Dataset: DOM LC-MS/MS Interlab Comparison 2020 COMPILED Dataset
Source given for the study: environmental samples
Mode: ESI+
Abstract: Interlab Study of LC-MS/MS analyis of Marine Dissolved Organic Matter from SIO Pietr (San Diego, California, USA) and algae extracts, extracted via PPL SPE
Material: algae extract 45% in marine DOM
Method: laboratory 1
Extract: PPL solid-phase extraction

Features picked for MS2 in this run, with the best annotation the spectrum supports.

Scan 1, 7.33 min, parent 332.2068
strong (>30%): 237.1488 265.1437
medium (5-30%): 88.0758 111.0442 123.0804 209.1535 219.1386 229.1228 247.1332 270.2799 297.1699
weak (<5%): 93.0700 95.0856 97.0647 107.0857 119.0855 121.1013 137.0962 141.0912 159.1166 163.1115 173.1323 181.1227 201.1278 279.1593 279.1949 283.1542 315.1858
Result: Main product ions: 265.1437 C15H21O4+, 247.1332 C15H19O3+, 237.1488 C14H21O3+, 219.1386 C14H19O2+, 209.1535 C13H21O2+, 111.0442 C6H7O2+. C16H30NO6+; most likely C16H26O6 as [M+NH4]+. No structure assigned.

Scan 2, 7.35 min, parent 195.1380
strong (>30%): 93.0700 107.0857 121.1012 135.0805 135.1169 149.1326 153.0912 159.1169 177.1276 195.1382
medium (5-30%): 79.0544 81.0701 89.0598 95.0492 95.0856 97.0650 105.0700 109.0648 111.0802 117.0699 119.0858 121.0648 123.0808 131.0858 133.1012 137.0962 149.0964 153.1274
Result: Composition C12H19O2+; not identified further.

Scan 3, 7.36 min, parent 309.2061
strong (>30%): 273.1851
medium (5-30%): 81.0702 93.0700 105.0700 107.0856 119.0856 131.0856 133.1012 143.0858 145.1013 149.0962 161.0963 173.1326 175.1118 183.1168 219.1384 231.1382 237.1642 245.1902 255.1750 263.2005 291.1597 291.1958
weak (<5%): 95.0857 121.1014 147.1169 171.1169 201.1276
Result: Main product ions: 273.1851 C18H25O2+, 119.0856 C9H11+. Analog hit: FA 18:2;O3 | [M+H-H2O]+ | delta -2.0157 | -H2. That gives C18H29O4+. The formula is firmer than the structure.

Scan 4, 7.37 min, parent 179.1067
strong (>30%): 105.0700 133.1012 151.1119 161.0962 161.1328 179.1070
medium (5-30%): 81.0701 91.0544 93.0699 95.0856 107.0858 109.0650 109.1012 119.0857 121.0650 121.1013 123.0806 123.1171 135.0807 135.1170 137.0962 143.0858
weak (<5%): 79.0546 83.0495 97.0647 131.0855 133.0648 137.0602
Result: Composition C11H15O2+; not identified further.

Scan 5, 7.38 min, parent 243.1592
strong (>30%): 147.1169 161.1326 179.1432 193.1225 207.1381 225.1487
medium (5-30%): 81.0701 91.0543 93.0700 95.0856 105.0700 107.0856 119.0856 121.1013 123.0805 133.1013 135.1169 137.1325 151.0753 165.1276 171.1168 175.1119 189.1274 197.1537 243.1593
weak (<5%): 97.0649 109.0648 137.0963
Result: Peaks explained: 207.1381 C13H19O2+, 179.1432 C12H19O+, 161.1326 C12H17+. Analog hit: Palitantin | CCCC=CC=CC1CC(O)C(O)C(=O)C1CO | [M+H]+ | delta -12.0000 | -C. Ion C13H23O4+, neutral C13H22O4. Treat the relationship as a lead only.

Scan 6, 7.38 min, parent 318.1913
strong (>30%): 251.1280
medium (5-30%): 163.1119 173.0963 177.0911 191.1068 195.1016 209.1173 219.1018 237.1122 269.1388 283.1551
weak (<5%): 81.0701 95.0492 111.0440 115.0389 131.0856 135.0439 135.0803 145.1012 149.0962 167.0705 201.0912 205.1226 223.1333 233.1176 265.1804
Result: Assigned ions: 251.1280 C14H19O4+, 219.1018 C13H15O3+, 209.1173 C12H17O3+, 191.1068 C12H15O2+. C15H28NO6+; most likely C15H24O6 as [M+NH4]+. No structure assigned.

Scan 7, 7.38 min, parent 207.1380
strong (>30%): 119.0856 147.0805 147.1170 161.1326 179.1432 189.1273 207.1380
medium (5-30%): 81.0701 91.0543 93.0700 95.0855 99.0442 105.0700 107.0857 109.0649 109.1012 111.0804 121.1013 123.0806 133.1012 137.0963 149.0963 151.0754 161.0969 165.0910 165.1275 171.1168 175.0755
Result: Peaks explained: 189.1273 C13H17O+, 179.1432 C12H19O+, 161.1326 C12H17+, 147.1170 C11H15+. Composition C13H19O2+; not identified further.

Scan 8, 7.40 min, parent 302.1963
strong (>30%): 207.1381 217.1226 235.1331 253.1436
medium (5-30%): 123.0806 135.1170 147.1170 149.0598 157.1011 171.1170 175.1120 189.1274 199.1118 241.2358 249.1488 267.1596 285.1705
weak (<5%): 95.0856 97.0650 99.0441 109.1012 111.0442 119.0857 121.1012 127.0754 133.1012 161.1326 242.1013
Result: Assigned ions: 253.1436 C14H21O4+, 235.1331 C14H19O3+, 217.1226 C14H17O2+, 207.1381 C13H19O2+, 189.1274 C13H17O+, 175.1120 C12H15O+. Composition C15H28NO5+; not identified further.

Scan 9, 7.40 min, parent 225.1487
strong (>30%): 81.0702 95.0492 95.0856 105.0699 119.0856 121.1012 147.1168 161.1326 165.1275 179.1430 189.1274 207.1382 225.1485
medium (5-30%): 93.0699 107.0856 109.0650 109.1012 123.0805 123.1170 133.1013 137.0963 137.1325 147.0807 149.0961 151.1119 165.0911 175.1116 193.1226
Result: Peaks explained: 207.1382 C13H19O2+, 179.1430 C12H19O+, 161.1326 C12H17+, 147.1168 C11H15+. Composition C13H21O3+; not identified further.

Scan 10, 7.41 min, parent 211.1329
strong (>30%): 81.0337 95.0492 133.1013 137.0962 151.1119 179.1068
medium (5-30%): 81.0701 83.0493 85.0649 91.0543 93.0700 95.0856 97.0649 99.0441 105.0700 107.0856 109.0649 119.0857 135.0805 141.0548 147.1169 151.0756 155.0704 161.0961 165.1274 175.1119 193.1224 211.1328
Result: Composition C12H19O3+; not identified further.

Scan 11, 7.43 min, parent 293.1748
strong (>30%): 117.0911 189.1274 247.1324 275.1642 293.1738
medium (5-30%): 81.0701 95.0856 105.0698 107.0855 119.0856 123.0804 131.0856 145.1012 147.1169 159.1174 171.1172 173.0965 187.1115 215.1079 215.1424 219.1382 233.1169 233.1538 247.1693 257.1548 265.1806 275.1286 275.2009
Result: Fragments: 275.1642 C17H23O3+, 247.1324 C15H19O3+, 189.1274 C13H17O+. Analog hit: parthenolide | C=C1C(=O)OC2C1CCC(C)=CCCC1(C)OC21 | [M+H]+ | delta +44.0262 | +C2H4O. Likely C17H24O4, observed as [M+H]+. The formula is firmer than the structure.

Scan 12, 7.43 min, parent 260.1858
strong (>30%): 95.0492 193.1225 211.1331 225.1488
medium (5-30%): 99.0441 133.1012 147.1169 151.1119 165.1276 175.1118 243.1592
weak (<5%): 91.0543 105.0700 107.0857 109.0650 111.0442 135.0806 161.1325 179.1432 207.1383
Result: Fragments: 211.1331 C12H19O3+, 193.1225 C12H17O2+, 95.0492 C6H7O+. Composition C13H26NO4+; not identified further.

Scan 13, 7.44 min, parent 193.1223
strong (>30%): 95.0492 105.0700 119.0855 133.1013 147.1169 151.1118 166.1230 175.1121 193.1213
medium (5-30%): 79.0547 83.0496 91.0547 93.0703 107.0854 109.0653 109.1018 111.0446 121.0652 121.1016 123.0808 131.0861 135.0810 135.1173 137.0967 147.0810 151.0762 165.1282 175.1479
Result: Assigned ions: 147.1169 C11H15+, 95.0492 C6H7O+. Composition C12H17O2+; not identified further.

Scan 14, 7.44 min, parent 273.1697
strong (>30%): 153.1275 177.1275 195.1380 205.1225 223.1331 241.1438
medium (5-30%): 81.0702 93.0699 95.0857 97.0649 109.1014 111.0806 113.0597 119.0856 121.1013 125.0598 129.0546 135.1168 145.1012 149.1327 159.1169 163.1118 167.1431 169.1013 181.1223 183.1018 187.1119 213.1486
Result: Assigned ions: 241.1438 C13H21O4+, 223.1331 C13H19O3+. C14H25O5+; most likely C14H24O5 as [M+H]+. No structure assigned.

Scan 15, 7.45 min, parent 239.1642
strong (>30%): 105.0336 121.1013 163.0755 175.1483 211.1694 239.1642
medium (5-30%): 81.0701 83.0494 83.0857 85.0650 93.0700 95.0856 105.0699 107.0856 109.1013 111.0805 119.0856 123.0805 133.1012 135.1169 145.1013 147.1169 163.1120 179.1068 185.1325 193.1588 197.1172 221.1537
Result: Fragments: 211.1694 C13H23O2+, 175.1483 C13H19+, 105.0336 C7H5O+. Composition C14H23O3+; not identified further.

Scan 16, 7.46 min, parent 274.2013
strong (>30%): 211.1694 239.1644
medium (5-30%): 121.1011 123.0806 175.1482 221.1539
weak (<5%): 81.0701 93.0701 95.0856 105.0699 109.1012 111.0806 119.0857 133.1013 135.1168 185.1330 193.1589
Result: Peaks explained: 239.1644 C14H23O3+, 211.1694 C13H23O2+, 175.1482 C13H19+. Composition C14H28NO4+; not identified further.

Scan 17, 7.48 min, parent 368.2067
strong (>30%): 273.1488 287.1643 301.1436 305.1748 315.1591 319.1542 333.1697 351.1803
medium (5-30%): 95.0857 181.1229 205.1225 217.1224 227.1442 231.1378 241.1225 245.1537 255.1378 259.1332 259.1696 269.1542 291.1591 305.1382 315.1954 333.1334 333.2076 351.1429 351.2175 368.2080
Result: Peaks explained: 351.1803 C19H27O6+, 333.1697 C19H25O5+, 305.1748 C18H25O4+, 287.1643 C18H23O3+. C19H30NO6+; most likely C19H26O6 as [M+NH4]+. No structure assigned.

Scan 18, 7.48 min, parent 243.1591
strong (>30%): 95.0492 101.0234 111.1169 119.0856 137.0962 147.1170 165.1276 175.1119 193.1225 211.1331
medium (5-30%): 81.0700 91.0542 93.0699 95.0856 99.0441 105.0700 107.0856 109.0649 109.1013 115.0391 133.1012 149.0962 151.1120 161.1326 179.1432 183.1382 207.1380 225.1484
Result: Peaks explained: 193.1225 C12H17O2+, 165.1276 C11H17O+. Composition C13H23O4+; not identified further.

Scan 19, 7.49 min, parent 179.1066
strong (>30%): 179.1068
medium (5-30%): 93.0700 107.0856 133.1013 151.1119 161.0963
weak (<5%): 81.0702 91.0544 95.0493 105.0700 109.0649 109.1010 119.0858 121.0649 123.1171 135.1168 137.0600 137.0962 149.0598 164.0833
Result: Main product ions: 161.0963 C11H13O+, 133.1013 C10H13+, 107.0856 C8H11+. Composition C11H15O2+; not identified further.

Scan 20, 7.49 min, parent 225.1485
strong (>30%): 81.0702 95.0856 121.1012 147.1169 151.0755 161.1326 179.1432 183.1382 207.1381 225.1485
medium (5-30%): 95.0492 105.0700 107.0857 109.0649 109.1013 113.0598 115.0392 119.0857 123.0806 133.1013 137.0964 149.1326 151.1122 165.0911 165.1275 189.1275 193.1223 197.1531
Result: Fragment formulas: 207.1381 C13H19O2+, 183.1382 C11H19O2+, 179.1432 C12H19O+. Composition C13H21O3+; not identified further.
